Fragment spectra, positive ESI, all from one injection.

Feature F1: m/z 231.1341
56.9457:36 57.0640:48 69.0731:235 70.0671:40 72.0448:34 86.0978:999[C5H12N+] 95.0492:58[C6H7O+] 128.1067:562[C7H14NO+] 159.0858:40 170.0897:31 185.1050:65 187.0879:43
ID: Ion C10H19N2O4+, likely [M+H]+ of C10H18N2O4; structure open. Likely class: Carboxylic acids and derivatives. It comes off at 4.4 min.

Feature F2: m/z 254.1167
152.0626:31 165.0715:24 166.0715:26 167.0808:26 170.0958:28 180.0820:43[C13H10N+] 191.0803:29 192.0824:72[C14H10N+] 193.0894:293[C14H11N+•] 194.0958:77[C14H12N+] 206.0968:75[C15H12N+] 207.1054:53 208.1114:735[C15H14N+] 209.1212:201[C15H15N+•] 236.0939:27 236.1106:32 254.1187:999[C16H16NO2+ precursor]
ID: Composition C16H16NO2+; not identified further. It comes off at 4.8 min.

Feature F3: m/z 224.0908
55.0205:33 78.0412:48 80.0497:36 104.0496:39 108.0474:32 110.0645:46 117.0568:40 118.0654:54[C8H8N+] 123.0422:41 132.0798:53 136.0431:40 137.0475:332[C7H7NO2+•] 150.0530:108 161.9573:34 162.0566:356 163.0608:61 176.9783:51 178.0867:999[C10H12NO2+] 192.0014:246 206.0827:339[C11H12NO3+] 207.0329:53 208.0323:235 224.0936:40[C11H14NO4+ precursor]
ID: Ion C11H14NO4+, likely [M+H]+ of C11H13NO4; structure open. It comes off at 4.5 min.

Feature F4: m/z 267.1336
80.0508:36 96.0455:340[C5H6NO+] 109.0525:57 136.0397:129[C7H6NO2+] 154.0519:40 165.0681:57 221.1289:999[C12H17N2O2+] 267.1331:711[C13H19N2O4+ precursor]
ID: Ion C13H19N2O4+, likely [M+H]+ of C13H18N2O4; structure open. Likely class: Carboxylic acids and derivatives. It comes off at 4.6 min.
Structure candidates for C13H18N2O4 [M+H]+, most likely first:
- 4-methyl-2-[(2-pyridin-3-yloxyacetyl)amino]pentanoic acid, CC(C)CC(NC(=O)COc1cccnc1)C(=O)O: 0.18
- not listed: 0.82

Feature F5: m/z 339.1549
56.0537:104 70.0677:259 72.0814:111[C4H10N+] 80.0501:66[C5H6N+] 82.0656:200[C5H8N+] 84.0457:101[C4H6NO+] 86.0964:178[C5H12N+] 100.0761:999[C5H10NO+] 103.0542:63[C8H7+] 110.0621:188 120.0812:296[C8H10N+] 146.0822:588[C6H12NO3+] 156.0685:113[C10H8N2+•] 166.0829:169 181.0999:319 192.0982:107 209.0841:59 209.0977:160[C15H13O+] 249.1111:78[C14H17O4+] 249.1261:65 275.1418:109 293.1077:98 293.1463:357 293.1584:91 293.1826:70 321.1428:88 321.1598:140 339.1581:377[C16H23N2O6+ precursor]
ID: Ion C16H23N2O6+, likely [M+H]+ of C16H22N2O6; structure open. Likely class: Carboxylic acids and derivatives. It comes off at 4.5 min.

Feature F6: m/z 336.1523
55.0631:6 103.0552:8[C8H7+] 112.0342:12 137.9732:18 144.0089:18 146.0978:32[C10H12N+] 160.0509:21[C8H6N3O+] 165.0542:10[C9H9O3+] 175.0864:15[C10H11N2O+] 197.1149:5 200.0283:5 205.0787:11[C5H14N2NaO5+] 219.1121:108 223.0690:17[C8H12N2NaO4+] 232.0224:17 247.1042:153[C11H16N2NaO3+] 247.1286:36 257.1409:12[C13H21O5+] 264.0528:24 265.1066:77 265.1258:85 266.0713:6 272.1216:12[C9H19N3NaO5+] 295.0667:6 318.0777:7 318.1281:20 318.1520:34 336.1545:999[C14H23N3NaO5+ precursor]
ID: Composition C14H23N3NaO5+; not identified further. This ion alone may not settle the call. It comes off at 4.5 min.

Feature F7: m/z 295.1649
53.0417:22 55.0585:135 68.0515:29 72.0828:266 83.0500:45[C5H7O+] 96.0453:641[C5H6NO+] 98.0599:173[C5H8NO+] 116.0718:94[C5H10NO2+] 118.0855:45[C5H12NO2+] 146.0635:31 150.0928:20 154.1225:54[C9H16NO+] 172.1356:25 249.1540:24 249.1699:43 295.1653:999[C15H23N2O4+ precursor]
ID: Composition C15H23N2O4+; not identified further. Likely class: Carboxylic acids and derivatives. It comes off at 4.5 min.

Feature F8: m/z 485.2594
84.0479:65 86.0975:159[C5H12N+] 129.0681:60 141.0659:53[C6H9N2O2+] 197.1276:637[C10H17N2O2+] 225.1231:999[C11H17N2O3+] 243.1339:830[C11H19N2O4+]
ID: Composition C22H37N4O8+; not identified further. It comes off at 4.7 min.

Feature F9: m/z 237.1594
51.0232:47[C4H3+] 53.0411:38 77.0407:112 80.0533:108 91.0575:43 93.0707:81[C7H9+] 103.0539:355[C8H7+] 108.0440:128[C6H6NO+] 109.0765:66[C6H9N2+] 119.0716:72 120.0816:999[C8H10N+] 122.0947:90 131.0448:30 135.0918:49[C8H11N2+] 137.1058:101 140.1061:75 142.1235:31 147.0980:38 151.0361:68 163.0378:44 166.0850:122 191.0754:51 191.1222:44 191.1538:76[C12H19N2+] 219.0674:47 219.1418:35 237.1589:218[C13H21N2O2+ precursor]
ID: Ion C13H21N2O2+, likely [M+H]+ of C13H20N2O2; structure open. It comes off at 4.7 min.

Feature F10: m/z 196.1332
53.0428:173 67.9369:102 71.0554:35 80.0506:313[C5H6N+] 82.9796:38 91.0567:39 94.0677:120 108.0434:364 110.0688:151 117.0587:111[C8H7N+•] 122.0604:568[C7H8NO+] 122.0967:137[C8H12N+] 124.0333:206 126.0565:116 132.0874:95 135.0998:72 150.0933:341 150.1236:177 166.0557:80 178.0869:82 178.1228:999[C11H16NO+]
ID: Composition C11H18NO2+; not identified further. It comes off at 4.8 min.

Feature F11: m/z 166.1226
68.0519:134 78.0352:94 96.0453:999[C5H6NO+] 166.1225:470[C10H16NO+ precursor]
ID: Composition C10H16NO+; not identified further. It comes off at 4.7 min.

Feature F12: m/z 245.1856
53.0410:31 56.0526:42 57.0602:32 69.0716:275 81.0347:116[C5H5O+] 82.0368:76 86.0965:999[C5H12N+] 184.0683:39
ID: Composition C12H25N2O3+; not identified further. May be an in-source fragment. It comes off at 4.5 min.

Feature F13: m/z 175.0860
65.0410:59 77.0409:58 78.0346:84[C5H4N+] 79.0421:32 80.0510:32 92.0495:94[C6H6N+] 104.0480:38 105.0464:41 117.0473:58 118.0640:61 119.0600:122[C7H7N2+] 120.0446:204[C7H6NO+] 120.0795:60 129.0444:73[C8H5N2+] 130.0660:138[C9H8N+] 131.0588:30 132.0723:28 134.0443:37 140.0487:37[C10H6N+] 142.0517:49 145.0733:47 147.0553:548[C8H7N2O+] 147.0901:154 155.0612:28 156.0653:43 157.0764:97[C10H9N2+] 173.0704:37 175.0861:999[C10H11N2O+ precursor]
ID: Ion C10H11N2O+, likely [M+H]+ of C10H10N2O; structure open. It comes off at 4.6 min.

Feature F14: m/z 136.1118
50.0158:68 51.0248:165 53.0407:168 65.0394:161[C5H5+] 68.0505:39 69.0716:106 77.0386:126[C6H5+] 78.0333:148[C5H4N+] 79.0570:57 80.0486:999[C5H6N+] 91.0556:70 92.0594:46 93.0545:107 94.0641:116 106.0712:33 108.0821:83[C7H10N+] 109.0135:100 120.0817:210[C8H10N+] 136.1113:952[C9H14N+ precursor]
ID: Composition C9H14N+; not identified further. May be an in-source fragment. It comes off at 4.8 min.

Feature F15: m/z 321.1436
99.0461:97 118.0558:106 128.0634:135[C10H8+•] 130.0628:379 132.0833:100 136.9315:108 139.0562:128 143.0715:286[C7H11O3+] 144.0807:999[C10H10N+] 144.1021:105[C7H14NO2+] 146.0600:216[C9H8NO+] 149.9610:93 150.0514:93 154.0675:209 156.0799:306 158.0967:233[C11H12N+] 160.0789:138 167.0705:196[C9H11O3+] 168.0830:423 180.0794:321[C10H12O3+•] 188.0693:446 192.0750:121 205.0917:132 210.0865:118 212.1044:111[C11H16O4+•] 226.0858:123[C14H12NO2+] 248.1294:120[C14H18NO3+] 303.1505:85
ID: Ion C16H21N2O5+, likely [M+H]+ of C16H20N2O5; structure open. It comes off at 4.7 min.

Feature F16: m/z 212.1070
77.0388:45[C6H5+] 91.0531:33 92.0520:28 112.0391:36 115.0530:128 126.0426:58 127.0525:206 128.0601:292 138.0884:46 139.0548:52[C11H7+] 141.0705:315[C11H9+] 142.0815:26 152.0685:54 152.0870:33 153.0573:139[C11H7N+•] 154.0645:226[C11H8N+] 155.0691:55 166.0664:114[C12H8N+] 166.0873:113 167.0728:394[C12H9N+•] 168.0807:868[C12H10N+] 169.0882:621[C12H11N+•] 170.0978:191[C12H12N+] 182.0946:82 184.1114:350[C13H14N+] 194.0985:82 197.0816:48 212.1067:999[C14H14NO+ precursor]
ID: Composition C14H14NO+; not identified further. It comes off at 4.7 min.

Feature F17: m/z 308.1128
110.0601:101[C6H8NO+] 111.0461:89 120.0833:135 134.0594:531[C8H8NO+] 136.0764:88[C8H10NO+] 138.0159:78 148.0759:99[C9H10NO+] 160.1121:80[C11H14N+] 162.0904:77 164.0663:77 172.1137:126[C12H14N+] 174.1252:139 176.0694:212 188.1043:107 192.1028:507[C11H14NO2+] 203.0919:85[C9H15O5+] 216.1019:999[C13H14NO2+] 218.1146:549 220.0606:352[C11H10NO4+] 234.1106:92 236.1377:102 244.0986:155[C14H14NO3+] 246.1078:90 262.1077:780[C14H16NO4+] 262.1367:88 264.1237:161[C14H18NO4+] 290.1046:578[C15H16NO5+] 308.1134:648[C15H18NO6+ precursor]
ID: Ion C15H18NO6+, likely [M+H]+ of C15H17NO6; structure open. It comes off at 4.6 min.

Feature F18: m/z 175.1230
56.9667:50 57.0600:33 78.0340:78[C5H4N+] 84.9627:61 85.0244:41 89.0424:42 91.0563:63 92.9027:42 117.0582:95 118.0643:72[C8H8N+] 132.0797:51 133.0758:51[C8H9N2+] 144.0637:158 145.0757:410[C9H9N2+] 158.0839:97 159.0909:592[C10H11N2+] 160.1001:972[C10H12N2+•] 175.1223:999[C11H15N2+ precursor]
ID: Ion C11H15N2+, likely [M+H]+ of C11H14N2; structure open. It comes off at 4.9 min.
Structure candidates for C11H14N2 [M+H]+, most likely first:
- 1,2,5,6-tetramethylbenzimidazole, Cc1cc2nc(C)n(C)c2cc1C: 0.23
- not listed: 0.77

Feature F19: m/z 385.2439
70.0665:646[C4H8N+] 72.0835:71 86.0972:131[C5H12N+] 116.0702:99[C5H10NO2+] 127.0499:41[C5H7N2O2+] 142.0823:55 144.0804:529[C10H10N+] 169.1331:999[C9H17N2O+] 173.0916:134[C7H13N2O3+] 185.1658:103[C10H21N2O+] 189.1238:181[C8H17N2O3+] 197.1291:626[C10H17N2O2+] 213.1541:87 217.0947:179[C7H13N4O4+] 255.0372:51 310.2098:102 385.2393:351
ID: Ion C18H33N4O5+, likely [M+H]+ of C18H32N4O5; structure open. Likely class: Polypeptides. It comes off at 4.8 min.
Structure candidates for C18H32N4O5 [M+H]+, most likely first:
- CC(C)CC(NC(=O)C(NC(=O)C1CCCN1)C(C)C)C(=O)NCC(=O)O (in silico): 0.09
- CCC(C)C(NC(=O)C(NC(=O)C1CCCN1)C(C)C)C(=O)NCC(=O)O (in silico): 0.06
- not listed: 0.85

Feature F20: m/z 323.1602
72.0793:39 91.0566:95 103.0391:61[C4H7O3+] 105.0697:166[C8H9+] 117.0564:122 120.0792:51 130.0665:174[C9H8N+] 131.0710:129[C6H11O3+] 132.0798:810 133.0733:46 171.0823:35 178.0860:999[C10H12NO2+] 185.0041:72 185.0140:54 277.0605:77 323.1638:66[C16H23N2O5+ precursor]
ID: Ion C16H23N2O5+, likely [M+H]+ of C16H22N2O5; structure open. Likely class: Carboxylic acids and derivatives. It comes off at 4.9 min.
Structure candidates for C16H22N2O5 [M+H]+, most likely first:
- CC(C)C(NC(=O)C(Cc1ccccc1)NCC(=O)O)C(=O)O (in silico): 0.17
- CC(C)C(NC(=O)CNC(Cc1ccccc1)C(=O)O)C(=O)O: 0.08
- not listed: 0.75

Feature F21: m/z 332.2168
69.0715:53 70.0669:41 72.0798:72[C4H10N+] 74.0611:123[C3H8NO+] 84.0451:63[C4H6NO+] 86.0964:313[C5H12N+] 101.0699:122 124.1108:32 126.0882:47 142.1237:170[C8H16NO+] 143.1181:158[C7H15N2O+] 158.0980:34 169.1308:42 173.0922:38 187.1435:999[C9H19N2O2+] 197.1275:46 215.1273:56[C11H19O4+] 215.1417:95 222.0376:59 231.1731:47
ID: Ion C15H30N3O5+, likely [M+H]+ of C15H29N3O5; structure open. It comes off at 4.5 min.
Structure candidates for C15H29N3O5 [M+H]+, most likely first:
- Thr-Leu-Val, CC(C)CC(NC(=O)C(N)C(C)O)C(=O)NC(C(=O)O)C(C)C: 0.16
- Thr-Ile-Val, CCC(C)C(NC(=O)C(N)C(C)O)C(=O)NC(C(=O)O)C(C)C: 0.11
- not listed: 0.73

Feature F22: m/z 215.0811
115.0555:243[C9H7+] 140.0537:56 142.0622:83 168.0684:152[C11H8N2+•] 169.0768:999[C11H9N2+] 215.0784:65
ID: Ion C12H11N2O2+, likely [M+H]+ of C12H10N2O2; structure open. It comes off at 4.5 min.

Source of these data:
Source given for the study: vinegar
Instrument: Agilent 5977B,  TripleTOF5600
Material: commercial vinegar
Project: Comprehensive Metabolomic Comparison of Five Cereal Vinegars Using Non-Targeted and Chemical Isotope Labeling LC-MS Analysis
